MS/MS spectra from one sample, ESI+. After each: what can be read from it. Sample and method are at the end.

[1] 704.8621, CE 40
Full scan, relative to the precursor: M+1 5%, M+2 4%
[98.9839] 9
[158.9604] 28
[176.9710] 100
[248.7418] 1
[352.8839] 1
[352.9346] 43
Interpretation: No annotation. Eluted at 12.4 min.

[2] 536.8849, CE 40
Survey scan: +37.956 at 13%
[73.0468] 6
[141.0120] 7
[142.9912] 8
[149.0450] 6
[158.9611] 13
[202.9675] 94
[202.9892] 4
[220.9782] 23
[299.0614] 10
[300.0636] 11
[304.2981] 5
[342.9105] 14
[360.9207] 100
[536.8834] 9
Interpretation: Not annotated. Eluted at 12.7 min.

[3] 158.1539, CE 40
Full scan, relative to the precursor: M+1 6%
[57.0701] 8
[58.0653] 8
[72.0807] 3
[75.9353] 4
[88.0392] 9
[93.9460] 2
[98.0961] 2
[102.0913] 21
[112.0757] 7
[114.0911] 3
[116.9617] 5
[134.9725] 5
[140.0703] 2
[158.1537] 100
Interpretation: Ion formula C9H20NO+; adduct and structure open. Eluted at 12.6 min.
Peak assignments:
- 57.0701 = C4H9+
- 58.0653 = C3H8N+
- 72.0807 = C4H10N+ loss of C5H10O
- 98.0961 = C6H12N+ loss of C3H8O
- 102.0913 = C5H12NO+ loss of C4H8
- 114.0911 = C6H12NO+ loss of C3H8
- 158.1537 = precursor

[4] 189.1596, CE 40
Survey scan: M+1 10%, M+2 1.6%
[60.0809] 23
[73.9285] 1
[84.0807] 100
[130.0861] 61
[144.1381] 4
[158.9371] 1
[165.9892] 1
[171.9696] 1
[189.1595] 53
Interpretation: Ion formula C9H21N2O2+; adduct and structure open. Class: Carboxylic acids and derivatives. Eluted at 12.3 min.
Peak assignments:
- 60.0809 = C3H10N+
- 84.0807 = C5H10N+
- 130.0861 = C6H12NO2+ loss of C3H9N
- 189.1595 = precursor

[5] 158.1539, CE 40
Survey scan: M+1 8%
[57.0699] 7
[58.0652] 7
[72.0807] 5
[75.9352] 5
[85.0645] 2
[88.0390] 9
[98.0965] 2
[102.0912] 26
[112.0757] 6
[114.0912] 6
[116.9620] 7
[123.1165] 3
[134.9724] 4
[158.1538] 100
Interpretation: Ion formula C9H20NO+; adduct and structure open. Eluted at 12.1 min.
Peak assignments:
- 57.0699 = C4H9+
- 58.0652 = C3H8N+
- 72.0807 = C4H10N+ loss of C5H10O
- 85.0645 = C5H9O+ loss of C4H11N
- 98.0965 = C6H12N+ loss of C3H8O
- 102.0912 = C5H12NO+ loss of C4H8
- 114.0912 = C6H12NO+ loss of C3H8
- 123.1165 = C9H15+ loss of H2O + NH3
- 158.1538 = precursor

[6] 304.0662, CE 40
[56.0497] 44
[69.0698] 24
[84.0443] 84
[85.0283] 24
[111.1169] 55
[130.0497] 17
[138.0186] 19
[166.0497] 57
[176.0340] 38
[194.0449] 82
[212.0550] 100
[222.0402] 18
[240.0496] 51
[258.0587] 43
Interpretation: Ion formula C11H14NO9+; adduct and structure open. Class: Carboxylic acids and derivatives. Eluted at 12.7 min.
Candidates, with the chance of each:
- O=C(O)CCC(C(=O)O)N1C(=O)CC(O)(CC(=O)O)C1=O as [M+H]+, p=0.17
- O=C(O)CCC(NC(=O)CC(O)(CC(=O)O)C(=O)O)C(=O)O as [M+H-H2O]+, p=0.07
- something else, p=0.76
Peak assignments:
- 56.0497 = C3H6N+
- 69.0698 = C5H9+
- 84.0443 = C4H6NO+
- 85.0283 = C4H5O2+
- 130.0497 = C5H8NO3+
- 138.0186 = C6H4NO3+
- 166.0497 = C8H8NO3+
- 176.0340 = C9H6NO3+
- 194.0449 = C9H8NO4+
- 212.0550 = C9H10NO5+ loss of C2H4O4
- 222.0402 = C10H8NO5+ loss of CH6O4
- 240.0496 = C10H10NO6+ loss of CH2O2 + H2O

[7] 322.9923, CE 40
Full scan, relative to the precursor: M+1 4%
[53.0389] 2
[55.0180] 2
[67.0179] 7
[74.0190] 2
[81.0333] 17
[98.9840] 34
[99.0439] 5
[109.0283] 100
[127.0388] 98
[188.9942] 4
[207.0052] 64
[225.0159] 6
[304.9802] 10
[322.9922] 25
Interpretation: Level 3: related to the [M+H]+ ion of Inositol 3,4-bisphosphate, O=P(O)(O)OC1C(O)C(O)C(O)C(O)C1OP(=O)(O)O, with -H2O (-18.0106 Da). That gives C6H13O11P2+. Probably water lost: an anhydro form, or an in-source dehydration ion of the same compound; the site is not known. Treat the relationship as a lead only. Eluted at 11.6 min.
Peak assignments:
- 81.0333 = C5H5O+
- 98.9840 = H4O4P+
- 99.0439 = C5H7O2+
- 109.0283 = C6H5O2+
- 127.0388 = C6H7O3+
- 225.0159 = C6H10O7P+ loss of H3PO4
- 322.9922 = precursor

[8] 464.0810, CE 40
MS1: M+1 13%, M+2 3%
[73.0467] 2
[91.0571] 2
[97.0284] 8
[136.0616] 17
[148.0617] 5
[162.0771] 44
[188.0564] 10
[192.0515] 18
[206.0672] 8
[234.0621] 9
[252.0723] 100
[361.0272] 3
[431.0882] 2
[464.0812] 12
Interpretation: 2-[[9-[(2S,3S,4R,5R)-3,4-dihydroxy-5-(phosphonooxymethyl)oxolan-2-yl]purin-6-yl]amino]butanedioic acid, C14H18N5O11P, [M+H]+, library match (level 2). SMILES O=C(O)CC(Nc1ncnc2c1ncn2C1OC(COP(=O)(O)O)C(O)C1O)C(=O)O A positional isomer or stereoisomer could give the same spectrum. Eluted at 11.8 min.
Peak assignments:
- 97.0284 = C5H5O2+
- 136.0616 = C5H6N5+ protonated adenine
- 162.0771 = C7H8N5+
- 188.0564 = C8H6N5O+
- 192.0515 = C7H6N5O2+
- 206.0672 = C8H8N5O2+
- 234.0621 = C9H8N5O3+
- 252.0723 = C9H10N5O4+ (piece *n1cnc2c(NC(CC(=O)O)C(=O)O)ncnc21)
- 464.0812 = precursor

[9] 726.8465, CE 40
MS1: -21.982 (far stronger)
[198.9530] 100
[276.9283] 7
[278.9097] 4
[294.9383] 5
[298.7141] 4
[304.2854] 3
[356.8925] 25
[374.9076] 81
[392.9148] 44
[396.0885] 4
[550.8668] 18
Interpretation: Not annotated. Eluted at 12.6 min.

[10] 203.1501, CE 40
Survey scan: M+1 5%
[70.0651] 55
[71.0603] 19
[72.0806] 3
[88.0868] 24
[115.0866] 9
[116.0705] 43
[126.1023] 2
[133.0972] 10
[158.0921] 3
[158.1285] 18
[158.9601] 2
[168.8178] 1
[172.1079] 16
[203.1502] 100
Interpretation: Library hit: Symmetric dimethylarginine; C8H18N4O2; [M+H]+; CN=C(NC)NCCCC(N)C(=O)O. Alternative with the same formula: N,N-dimethylarginine (CN(C)C(=N)NCCCC(N)C(=O)O). Eluted at 11.9 min.
Peak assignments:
- 70.0651 = C4H8N+
- 71.0603 = C3H7N2+
- 72.0806 = C4H10N+
- 88.0868 = C3H10N3+
- 115.0866 = C5H11N2O+ loss of C3H8N2O
- 116.0705 = C5H10NO2+ loss of C3H9N3
- 126.1023 = C6H12N3+ loss of C2H7NO2
- 133.0972 = C5H13N2O2+ loss of C3H6N2
- 158.1285 = C7H16N3O+ loss of CH3NO
- 172.1079 = C7H14N3O2+ loss of CH5N
- 203.1502 = precursor

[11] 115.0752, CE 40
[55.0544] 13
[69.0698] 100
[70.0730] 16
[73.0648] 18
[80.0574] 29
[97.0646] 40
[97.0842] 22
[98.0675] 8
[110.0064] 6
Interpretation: C6H11O2+; most likely C6H10O2 as [M+H]+. No structure assigned. Eluted at 12.2 min.
Candidates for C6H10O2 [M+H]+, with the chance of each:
- Caprolactone, O=C1CCCCCO1, p=0.26
- Hexane-2,5-dione, CC(=O)CCC(C)=O, p=0.04
- Gamma-Caprolactone, CCC1CCC(=O)O1, p=0.04
- 3,4-hexanedione, CCC(=O)C(=O)CC, p=0.04
- something else, p=0.62
Peak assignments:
- 55.0544 = C4H7+ loss of C2H4O2
- 69.0698 = C5H9+ loss of CH2O2
- 73.0648 = C4H9O+ loss of C2H2O
- 97.0646 = C6H9O+ loss of H2O

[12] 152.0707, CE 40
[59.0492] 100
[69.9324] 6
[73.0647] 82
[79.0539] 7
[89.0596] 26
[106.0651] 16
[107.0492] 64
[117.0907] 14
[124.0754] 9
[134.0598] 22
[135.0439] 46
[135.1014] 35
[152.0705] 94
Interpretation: Ion formula C8H10NO2+; adduct and structure open. Eluted at 11.8 min.
Candidates, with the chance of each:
- Norepinephrine, NCC(O)c1ccc(O)c(O)c1 as [M+H-H2O]+, p=0.30
- Indoline-5,6-diol, Oc1cc2c(cc1O)NCC2 as [M+H]+, p=0.07
- something else, p=0.63
Peak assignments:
- 59.0492 = C3H7O+ loss of C5H3NO
- 79.0539 = C6H7+ loss of C2H3NO2
- 106.0651 = C7H8N+ loss of CH2O2
- 107.0492 = C7H7O+ loss of CH3NO
- 124.0754 = C7H10NO+ loss of CO
- 134.0598 = C8H8NO+ loss of H2O
- 135.0439 = C8H7O2+ loss of NH3
- 152.0705 = precursor

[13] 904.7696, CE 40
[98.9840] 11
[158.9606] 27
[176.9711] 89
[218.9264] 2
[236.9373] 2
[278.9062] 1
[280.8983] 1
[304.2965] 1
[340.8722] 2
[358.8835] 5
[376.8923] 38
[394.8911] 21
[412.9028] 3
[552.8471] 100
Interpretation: Not annotated. Eluted at 11.6 min.

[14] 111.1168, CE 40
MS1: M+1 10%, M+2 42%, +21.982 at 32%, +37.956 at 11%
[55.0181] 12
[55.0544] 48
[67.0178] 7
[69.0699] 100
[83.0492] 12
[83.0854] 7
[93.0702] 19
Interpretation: Ion formula C8H15+; adduct and structure open. Eluted at 12.9 min.
Peak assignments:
- 55.0544 = C4H7+ loss of C4H8
- 69.0699 = C5H9+ loss of C3H6
- 83.0854 = C6H11+ loss of C2H4

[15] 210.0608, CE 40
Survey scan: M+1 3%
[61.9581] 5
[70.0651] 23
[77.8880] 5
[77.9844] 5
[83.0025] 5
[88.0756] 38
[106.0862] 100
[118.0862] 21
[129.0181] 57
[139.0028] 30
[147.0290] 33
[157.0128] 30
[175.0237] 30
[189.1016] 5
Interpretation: Ion formula C6H12NO7+; adduct and structure open. Eluted at 11.5 min.
Peak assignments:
- 129.0181 = C5H5O4+ loss of CH7NO3
- 147.0290 = C5H7O5+ loss of CH5NO2
- 157.0128 = C6H5O5+ loss of 2 H2O + NH3
- 175.0237 = C6H7O6+ loss of H2O + NH3

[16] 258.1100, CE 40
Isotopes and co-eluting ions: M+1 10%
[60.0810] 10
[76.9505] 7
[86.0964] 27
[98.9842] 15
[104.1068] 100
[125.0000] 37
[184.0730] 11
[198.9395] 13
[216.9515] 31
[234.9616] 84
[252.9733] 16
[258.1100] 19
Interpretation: Ion formula C8H21NO6P+; adduct and structure open. Class: Glycerophospholipids. Eluted at 12.4 min.
Peak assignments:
- 60.0810 = C3H10N+
- 86.0964 = C5H12N+
- 98.9842 = H4O4P+
- 104.1068 = C5H14NO+
- 125.0000 = C2H6O4P+
- 184.0730 = C5H15NO4P+ loss of C3H6O2
- 258.1100 = precursor

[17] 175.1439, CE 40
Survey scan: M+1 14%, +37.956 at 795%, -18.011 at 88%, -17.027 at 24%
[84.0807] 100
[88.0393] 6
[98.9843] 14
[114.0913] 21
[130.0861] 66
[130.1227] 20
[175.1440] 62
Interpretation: C8H19N2O2+; most likely C8H18N2O2 as [M+H]+. No structure assigned. Class: Carboxylic acids and derivatives. Eluted at 11.6 min.
Candidates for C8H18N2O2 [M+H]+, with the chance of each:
- N6,N6-Dimethyllysine, CN(C)CCCCC(N)C(=O)O, p=0.37
- 2-amino-6-(ethylamino)hexanoic acid, CCNCCCCC(N)C(=O)O, p=0.05
- something else, p=0.58
Peak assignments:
- 84.0807 = C5H10N+ loss of C3H9NO2
- 88.0393 = C3H6NO2+ loss of C5H13N
- 114.0913 = C6H12NO+ loss of C2H7NO
- 130.0861 = C6H12NO2+ loss of C2H7N
- 130.1227 = C7H16NO+ loss of CH3NO
- 175.1440 = precursor

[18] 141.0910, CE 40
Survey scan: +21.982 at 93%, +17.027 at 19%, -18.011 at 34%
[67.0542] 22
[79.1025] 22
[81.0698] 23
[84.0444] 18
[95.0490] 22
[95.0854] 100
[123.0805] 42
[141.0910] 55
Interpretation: Ion formula C8H13O2+; adduct and structure open. Eluted at 13.1 min.
Peak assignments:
- 67.0542 = C5H7+ loss of C3H6O2
- 81.0698 = C6H9+ loss of C2H4O2
- 95.0490 = C6H7O+ loss of C2H6O
- 95.0854 = C7H11+ loss of CH2O2
- 123.0805 = C8H11O+ loss of H2O
- 141.0910 = precursor

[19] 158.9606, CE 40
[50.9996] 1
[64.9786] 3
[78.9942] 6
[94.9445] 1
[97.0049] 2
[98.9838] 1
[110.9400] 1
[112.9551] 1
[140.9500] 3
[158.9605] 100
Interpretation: Ion formula CH5O5P2+; adduct and structure open. Class: Organic phosphonic acids and derivatives. Eluted at 12.4 min.
Candidates, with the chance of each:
- Medronic acid, O=P(O)(O)CP(=O)(O)O as [M+H-H2O]+, p=0.30
- O=P1(O)CP(=O)(O)O1 as [M+H]+, p=0.13
- O=P(=O)CP(=O)(O)O as [M+H]+, p=0.08
- CP1(=O)OP(=O)(O)O1 as [M+H]+, p=0.04
- something else, p=0.45
Peak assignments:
- 110.9400 = HO3P2+ loss of CH4O2
- 112.9551 = H3O3P2+ loss of CH2O2
- 140.9500 = CH3O4P2+ loss of H2O
- 158.9605 = precursor

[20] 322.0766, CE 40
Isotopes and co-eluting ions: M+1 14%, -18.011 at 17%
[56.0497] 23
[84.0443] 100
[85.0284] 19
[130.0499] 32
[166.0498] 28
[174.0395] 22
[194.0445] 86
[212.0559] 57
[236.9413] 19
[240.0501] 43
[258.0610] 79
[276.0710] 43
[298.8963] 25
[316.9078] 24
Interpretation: Ion formula C11H16NO10+; adduct and structure open. Class: Carboxylic acids and derivatives. Eluted at 12.8 min.
Peak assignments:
- 56.0497 = C3H6N+
- 84.0443 = C4H6NO+
- 85.0284 = C4H5O2+
- 130.0499 = C5H8NO3+
- 166.0498 = C8H8NO3+
- 174.0395 = C6H8NO5+
- 194.0445 = C9H8NO4+
- 212.0559 = C9H10NO5+
- 240.0501 = C10H10NO6+ loss of CH6O4
- 258.0610 = C10H12NO7+ loss of CH2O2 + H2O
- 276.0710 = C10H14NO8+ loss of CH2O2

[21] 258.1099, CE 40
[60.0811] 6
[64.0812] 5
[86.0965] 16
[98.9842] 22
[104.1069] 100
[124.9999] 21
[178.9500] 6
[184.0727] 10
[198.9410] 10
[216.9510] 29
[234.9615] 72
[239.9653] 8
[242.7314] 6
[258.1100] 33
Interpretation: Ion formula C8H21NO6P+; adduct and structure open. Eluted at 11.8 min.
Peak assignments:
- 60.0811 = C3H10N+
- 86.0965 = C5H12N+
- 98.9842 = H4O4P+
- 104.1069 = C5H14NO+
- 124.9999 = C2H6O4P+
- 184.0727 = C5H15NO4P+ loss of C3H6O2
- 258.1100 = precursor

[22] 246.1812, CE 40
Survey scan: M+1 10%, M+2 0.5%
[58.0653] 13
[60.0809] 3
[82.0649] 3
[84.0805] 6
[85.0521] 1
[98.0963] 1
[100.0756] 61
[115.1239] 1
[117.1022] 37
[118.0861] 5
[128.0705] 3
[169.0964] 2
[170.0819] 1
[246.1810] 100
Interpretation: C11H24N3O3+; most likely C11H24N3O3 as [M]+. No structure assigned. Class: Carboxylic acids and derivatives. Eluted at 12.9 min.
Candidates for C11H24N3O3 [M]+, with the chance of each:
- C[N+](C)(C)CC(=O)NCCCCC(N)C(=O)O, p=0.22
- C[N+](C)(C)CC(=O)NC(CCCCN)C(=O)O (in silico), p=0.12
- something else, p=0.66
Peak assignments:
- 58.0653 = C3H8N+
- 60.0809 = C3H10N+
- 82.0649 = C5H8N+
- 84.0805 = C5H10N+
- 100.0756 = C5H10NO+
- 117.1022 = C5H13N2O+
- 118.0861 = C5H12NO2+
- 128.0705 = C6H10NO2+
- 246.1810 = precursor

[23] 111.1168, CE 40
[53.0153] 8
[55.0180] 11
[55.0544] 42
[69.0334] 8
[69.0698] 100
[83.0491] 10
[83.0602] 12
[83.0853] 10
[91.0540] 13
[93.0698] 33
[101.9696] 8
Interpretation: Ion formula C8H15+; adduct and structure open. Eluted at 12.0 min.
Peak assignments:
- 55.0544 = C4H7+ loss of C4H8
- 69.0698 = C5H9+ loss of C3H6
- 83.0853 = C6H11+ loss of C2H4

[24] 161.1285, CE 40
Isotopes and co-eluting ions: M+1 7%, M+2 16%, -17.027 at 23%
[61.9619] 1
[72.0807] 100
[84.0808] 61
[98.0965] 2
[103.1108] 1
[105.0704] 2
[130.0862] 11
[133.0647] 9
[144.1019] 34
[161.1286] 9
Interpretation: Ion formula C7H17N2O2+; adduct and structure open. Eluted at 13.0 min.
Peak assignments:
- 72.0807 = C4H10N+ loss of C3H7NO2
- 84.0808 = C5H10N+ loss of C2H7NO2
- 130.0862 = C6H12NO2+ loss of CH5N
- 144.1019 = C7H14NO2+ loss of NH3
- 161.1286 = precursor

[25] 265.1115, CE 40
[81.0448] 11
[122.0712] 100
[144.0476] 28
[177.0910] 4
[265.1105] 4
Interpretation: Ion formula C12H17N4OS+; adduct and structure open. Eluted at 11.4 min.
Peak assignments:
- 81.0448 = C4H5N2+
- 122.0712 = C6H8N3+
- 144.0476 = C6H10NOS+
- 265.1105 = precursor

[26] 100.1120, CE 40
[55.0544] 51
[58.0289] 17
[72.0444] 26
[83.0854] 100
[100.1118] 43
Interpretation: Ion formula C6H14N+; adduct and structure open. Class: Organonitrogen compounds. Eluted at 12.5 min.
Peak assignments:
- 55.0544 = C4H7+ loss of C2H7N
- 83.0854 = C6H11+ loss of NH3
- 100.1118 = precursor

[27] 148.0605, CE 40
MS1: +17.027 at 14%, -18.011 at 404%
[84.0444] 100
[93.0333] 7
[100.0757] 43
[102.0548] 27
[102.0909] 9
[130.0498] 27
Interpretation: Ion formula C5H10NO4+; adduct and structure open. Eluted at 11.9 min.
Peak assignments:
- 84.0444 = C4H6NO+ loss of CH2O2 + H2O
- 102.0548 = C4H8NO2+ loss of CH2O2
- 130.0498 = C5H8NO3+ loss of H2O

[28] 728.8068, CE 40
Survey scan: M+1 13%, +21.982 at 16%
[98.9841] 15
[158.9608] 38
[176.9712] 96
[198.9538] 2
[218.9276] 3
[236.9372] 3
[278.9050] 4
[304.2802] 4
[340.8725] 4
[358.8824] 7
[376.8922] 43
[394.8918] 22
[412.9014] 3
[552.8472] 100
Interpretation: Unknown. Eluted at 12.8 min.

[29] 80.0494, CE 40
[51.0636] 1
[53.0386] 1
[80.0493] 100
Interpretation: Ion formula C5H6N+; adduct and structure open. Eluted at 11.7 min.
Peak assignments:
- 53.0386 = C4H5+ loss of HCN
- 80.0493 = precursor

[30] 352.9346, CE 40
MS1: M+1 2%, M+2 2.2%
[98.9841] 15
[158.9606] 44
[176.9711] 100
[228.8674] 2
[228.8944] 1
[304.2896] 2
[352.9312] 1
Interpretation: No confident match or formula. Eluted at 11.7 min.

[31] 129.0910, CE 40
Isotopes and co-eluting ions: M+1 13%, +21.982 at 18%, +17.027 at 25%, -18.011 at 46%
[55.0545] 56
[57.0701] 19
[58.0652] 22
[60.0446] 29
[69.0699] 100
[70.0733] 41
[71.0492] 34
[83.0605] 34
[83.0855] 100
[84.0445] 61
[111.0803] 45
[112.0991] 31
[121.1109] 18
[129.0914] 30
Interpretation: C7H13O2+; most likely C7H12O2 as [M+H]+. No structure assigned. Eluted at 12.9 min.
Peak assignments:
- 55.0545 = C4H7+ loss of C3H6O2
- 57.0701 = C4H9+ loss of C3H4O2
- 69.0699 = C5H9+ loss of C2H4O2
- 71.0492 = C4H7O+ loss of C3H6O
- 83.0855 = C6H11+ loss of CH2O2
- 111.0803 = C7H11O+ loss of H2O
- 129.0914 = precursor

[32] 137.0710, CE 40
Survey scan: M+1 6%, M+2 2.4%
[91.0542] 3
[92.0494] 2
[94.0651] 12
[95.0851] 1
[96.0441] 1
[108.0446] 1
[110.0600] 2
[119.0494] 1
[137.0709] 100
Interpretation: Ion formula C7H9N2O+; adduct and structure open. Eluted at 13.0 min.
Peak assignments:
- 92.0494 = C6H6N+ loss of CH3NO
- 94.0651 = C6H8N+ loss of HNCO
- 96.0441 = C5H6NO+ loss of C2H3N
- 108.0446 = C6H6NO+ loss of CH3N
- 110.0600 = C6H8NO+ loss of HCN
- 137.0709 = precursor

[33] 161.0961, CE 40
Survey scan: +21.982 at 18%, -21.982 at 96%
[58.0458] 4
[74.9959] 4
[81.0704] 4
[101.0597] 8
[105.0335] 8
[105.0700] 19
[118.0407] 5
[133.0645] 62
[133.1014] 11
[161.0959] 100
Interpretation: Ion formula C11H13O+; adduct and structure open. Eluted at 12.5 min.
Peak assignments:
- 81.0704 = C6H9+ loss of C5H4O
- 105.0335 = C7H5O+ loss of C4H8
- 105.0700 = C8H9+ loss of C3H4O
- 133.0645 = C9H9O+ loss of C2H4
- 133.1014 = C10H13+ loss of CO
- 161.0959 = precursor

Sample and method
MS platform: Thermo Q Exactive HF-X Orbitrap
Study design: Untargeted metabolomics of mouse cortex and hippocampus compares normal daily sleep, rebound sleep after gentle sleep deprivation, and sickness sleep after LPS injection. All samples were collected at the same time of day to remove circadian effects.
Run type: pooled QC
Method: data-dependent MS/MS, positive mode
This injection: chromatography: HILIC; SeQuant ZIC- pHILIC (150 x 2.1mm,5um); material: Brain
Project: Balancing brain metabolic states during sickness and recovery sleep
